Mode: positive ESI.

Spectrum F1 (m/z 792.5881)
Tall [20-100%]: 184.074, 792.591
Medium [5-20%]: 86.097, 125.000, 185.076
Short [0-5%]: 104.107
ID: Level 3: PC O-38:6 | C46H82NO7P | [M+H]+. tR 19.3 min.
Annotated peaks: m/z 86.097 C5H12N+ | m/z 125.000 C2H6O4P+ | m/z 792.591 precursor

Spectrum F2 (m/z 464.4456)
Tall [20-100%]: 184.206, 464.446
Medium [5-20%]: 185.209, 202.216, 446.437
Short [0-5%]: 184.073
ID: Best ion formula, uncertain: C30H58NO2+. tR 19.4 min.
Annotated peaks: m/z 184.206 C12H26N+ | m/z 202.216 C12H28NO+ | m/z 446.437 C30H56NO+ loss of H2O | m/z 464.446 precursor

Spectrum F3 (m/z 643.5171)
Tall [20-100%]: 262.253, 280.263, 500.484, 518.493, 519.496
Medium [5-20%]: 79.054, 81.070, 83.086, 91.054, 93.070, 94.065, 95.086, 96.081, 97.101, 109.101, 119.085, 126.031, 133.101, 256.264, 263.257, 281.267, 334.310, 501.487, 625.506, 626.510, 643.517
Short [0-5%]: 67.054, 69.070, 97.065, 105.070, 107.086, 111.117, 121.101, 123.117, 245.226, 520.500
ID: Likely formula C36H71N2O5P ([M+H]+, ion C36H72N2O5P+). tR 19.4 min.
Chance of each structure for C36H71N2O5P [M+H]+: CCCCCCCCCC=CCCC=CC(O)C(COP(=O)(O)CCN)NC(=O)CCCCCCCCCCCCCCC, p=0.56 | something else, p=0.44
Annotated peaks: m/z 79.054 C6H7+ | m/z 81.070 C6H9+ | m/z 83.086 C6H11+ | m/z 91.054 C7H7+ | m/z 93.070 C7H9+ | m/z 94.065 C6H8N+ | m/z 95.086 C7H11+ | m/z 96.081 C6H10N+ | m/z 97.101 C7H13+ | m/z 105.070 C8H9+ | m/z 109.101 C8H13+ | m/z 119.085 C9H11+ | m/z 126.031 C2H9NO3P+ | m/z 133.101 C10H13+ | m/z 245.226 C18H29+ | m/z 256.264 C16H34NO+ | m/z 262.253 C18H32N+ | m/z 280.263 C18H34NO+ | m/z 334.310 C22H40NO+ | m/z 500.484 C34H62NO+ | m/z 518.493 C34H64NO2+ | m/z 625.506 C36H70N2O4P+ loss of H2O | m/z 643.517 precursor

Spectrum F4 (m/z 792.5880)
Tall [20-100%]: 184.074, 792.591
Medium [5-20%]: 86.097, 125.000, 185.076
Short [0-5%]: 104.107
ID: Level 3: PC O-38:6 | C46H82NO7P | [M+H]+. tR 19.5 min.
Annotated peaks: m/z 86.097 C5H12N+ | m/z 125.000 C2H6O4P+ | m/z 792.591 precursor

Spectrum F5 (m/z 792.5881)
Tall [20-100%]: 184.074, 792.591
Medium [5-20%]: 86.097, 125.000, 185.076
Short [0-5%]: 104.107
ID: Level 3: PC O-38:6 | C46H82NO7P | [M+H]+. tR 19.5 min.
Annotated peaks: m/z 86.097 C5H12N+ | m/z 125.000 C2H6O4P+ | m/z 792.591 precursor

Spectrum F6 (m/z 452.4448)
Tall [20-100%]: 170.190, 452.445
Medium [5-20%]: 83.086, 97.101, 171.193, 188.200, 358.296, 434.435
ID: Best ion formula, uncertain: C29H58NO2+. tR 19.6 min.
Annotated peaks: m/z 83.086 C6H11+ | m/z 97.101 C7H13+ | m/z 170.190 C11H24N+ | m/z 188.200 C11H26NO+ | m/z 434.435 C29H56NO+ loss of H2O | m/z 452.445 precursor

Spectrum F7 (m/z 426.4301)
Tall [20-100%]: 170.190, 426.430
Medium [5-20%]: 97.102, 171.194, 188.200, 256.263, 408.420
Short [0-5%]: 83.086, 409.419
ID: Likely formula C27H55NO2 ([M+H]+, ion C27H56NO2+). tR 19.7 min.
Annotated peaks: m/z 97.102 C7H13+ | m/z 170.190 C11H24N+ | m/z 188.200 C11H26NO+ | m/z 256.263 C16H34NO+ | m/z 408.420 C27H54NO+ loss of H2O | m/z 426.430 precursor

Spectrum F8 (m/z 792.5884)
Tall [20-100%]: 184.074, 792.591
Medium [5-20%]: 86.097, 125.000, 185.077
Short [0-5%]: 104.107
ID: ether phosphatidylcholine; PC O-38:6; C46H82NO7P; [M+H]+. tR 19.8 min.
Annotated peaks: m/z 86.097 C5H12N+ | m/z 125.000 C2H6O4P+ | m/z 792.591 precursor

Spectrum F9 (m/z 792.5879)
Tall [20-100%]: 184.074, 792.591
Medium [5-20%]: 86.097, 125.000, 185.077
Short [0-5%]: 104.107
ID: Lipid: PC O-38:6 (C46H82NO7P, [M+H]+). tR 19.8 min.
Annotated peaks: m/z 86.097 C5H12N+ | m/z 125.000 C2H6O4P+ | m/z 792.591 precursor

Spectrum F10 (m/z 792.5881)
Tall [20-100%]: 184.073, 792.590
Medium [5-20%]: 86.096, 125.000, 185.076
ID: Level 3: PC O-38:6 | C46H82NO7P | [M+H]+. tR 19.8 min.
Annotated peaks: m/z 86.096 C5H12N+ | m/z 125.000 C2H6O4P+ | m/z 792.590 precursor

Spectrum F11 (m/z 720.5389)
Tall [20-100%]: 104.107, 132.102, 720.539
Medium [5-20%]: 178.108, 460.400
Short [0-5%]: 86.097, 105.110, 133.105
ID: Likely formula C42H73NO8 ([M+H]+, ion C42H74NO8+). Likely class: Glycerolipids. tR 19.9 min.
Annotated peaks: m/z 104.107 C5H14NO+ | m/z 132.102 C6H14NO2+ | m/z 178.108 C7H16NO4+ | m/z 460.400 C26H54NO5+ | m/z 720.539 precursor

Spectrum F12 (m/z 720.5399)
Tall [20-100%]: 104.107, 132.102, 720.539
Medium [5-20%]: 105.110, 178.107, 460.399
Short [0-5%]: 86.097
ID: Likely formula C42H73NO8 ([M+H]+, ion C42H74NO8+). Likely class: Glycerolipids. tR 19.9 min.
Annotated peaks: m/z 86.097 C5H12N+ | m/z 104.107 C5H14NO+ | m/z 132.102 C6H14NO2+ | m/z 178.107 C7H16NO4+ | m/z 460.399 C26H54NO5+ | m/z 720.539 precursor

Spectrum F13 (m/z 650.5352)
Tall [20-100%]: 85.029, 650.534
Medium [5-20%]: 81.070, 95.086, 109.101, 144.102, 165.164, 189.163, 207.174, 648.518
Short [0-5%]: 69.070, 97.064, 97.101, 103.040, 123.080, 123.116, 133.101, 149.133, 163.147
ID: Precursor ion composition C39H72NO6+; no structure assigned. tR 20.0 min.
Annotated peaks: m/z 69.070 C5H9+ | m/z 81.070 C6H9+ | m/z 85.029 C4H5O2+ | m/z 95.086 C7H11+ | m/z 97.064 C6H9O+ | m/z 97.101 C7H13+ | m/z 103.040 C4H7O3+ | m/z 109.101 C8H13+ | m/z 123.080 C8H11O+ | m/z 123.116 C9H15+ | m/z 133.101 C10H13+ | m/z 149.133 C11H17+ | m/z 163.147 C12H19+ | m/z 165.164 C12H21+ | m/z 189.163 C14H21+ | m/z 207.174 C14H23O+ | m/z 650.534 precursor

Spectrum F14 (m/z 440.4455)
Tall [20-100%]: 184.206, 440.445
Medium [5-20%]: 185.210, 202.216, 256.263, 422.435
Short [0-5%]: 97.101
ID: Likely formula C28H57NO2 ([M+H]+, ion C28H58NO2+). tR 20.0 min.
Annotated peaks: m/z 97.101 C7H13+ | m/z 184.206 C12H26N+ | m/z 202.216 C12H28NO+ | m/z 256.263 C16H34NO+ | m/z 422.435 C28H56NO+ loss of H2O | m/z 440.445 precursor

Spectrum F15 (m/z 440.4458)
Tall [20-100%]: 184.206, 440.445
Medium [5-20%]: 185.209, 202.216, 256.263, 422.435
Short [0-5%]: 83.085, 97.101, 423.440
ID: Likely formula C28H57NO2 ([M+H]+, ion C28H58NO2+). tR 20.0 min.
Annotated peaks: m/z 184.206 C12H26N+ | m/z 202.216 C12H28NO+ | m/z 256.263 C16H34NO+ | m/z 422.435 C28H56NO+ loss of H2O | m/z 440.445 precursor

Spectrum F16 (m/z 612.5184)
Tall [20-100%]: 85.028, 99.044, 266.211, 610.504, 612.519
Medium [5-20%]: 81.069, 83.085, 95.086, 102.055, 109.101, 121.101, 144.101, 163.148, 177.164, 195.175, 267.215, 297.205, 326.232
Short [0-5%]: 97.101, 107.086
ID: Best ion formula, uncertain: C36H70NO6+. tR 20.0 min.
Annotated peaks: m/z 81.069 C6H9+ | m/z 83.085 C6H11+ | m/z 85.028 C4H5O2+ | m/z 95.086 C7H11+ | m/z 97.101 C7H13+ | m/z 99.044 C5H7O2+ | m/z 102.055 C4H8NO2+ | m/z 107.086 C8H11+ | m/z 109.101 C8H13+ | m/z 121.101 C9H13+ | m/z 144.101 C7H14NO2+ | m/z 163.148 C12H19+ | m/z 177.164 C13H21+ | m/z 195.175 C13H23O+ | m/z 266.211 C16H28NO2+ | m/z 297.205 C17H29O4+ | m/z 326.232 C18H32NO4+ | m/z 612.519 precursor

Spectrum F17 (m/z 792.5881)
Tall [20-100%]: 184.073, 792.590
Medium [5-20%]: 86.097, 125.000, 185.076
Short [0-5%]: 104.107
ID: Level 3: PC O-38:6 | C46H82NO7P | [M+H]+. tR 20.0 min.
Annotated peaks: m/z 86.097 C5H12N+ | m/z 125.000 C2H6O4P+ | m/z 792.590 precursor

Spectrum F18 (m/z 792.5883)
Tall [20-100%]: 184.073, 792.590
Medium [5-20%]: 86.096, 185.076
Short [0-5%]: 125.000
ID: Lipid: PC O-38:6 (C46H82NO7P, [M+H]+). tR 20.1 min.
Annotated peaks: m/z 86.096 C5H12N+ | m/z 125.000 C2H6O4P+ | m/z 792.590 precursor

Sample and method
Sample origin: Orbicella faveolata
Instrument: impact II
Preparation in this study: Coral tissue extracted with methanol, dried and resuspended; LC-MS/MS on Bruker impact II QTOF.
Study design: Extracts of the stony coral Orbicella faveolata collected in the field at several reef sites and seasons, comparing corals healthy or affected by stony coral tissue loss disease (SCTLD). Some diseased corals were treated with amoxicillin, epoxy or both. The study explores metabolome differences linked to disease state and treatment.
Treatment: epoxy
Material: coral tissue extract
Health: healthy (SCTLD absent)
Setting: ECA
Time: Winter
Title: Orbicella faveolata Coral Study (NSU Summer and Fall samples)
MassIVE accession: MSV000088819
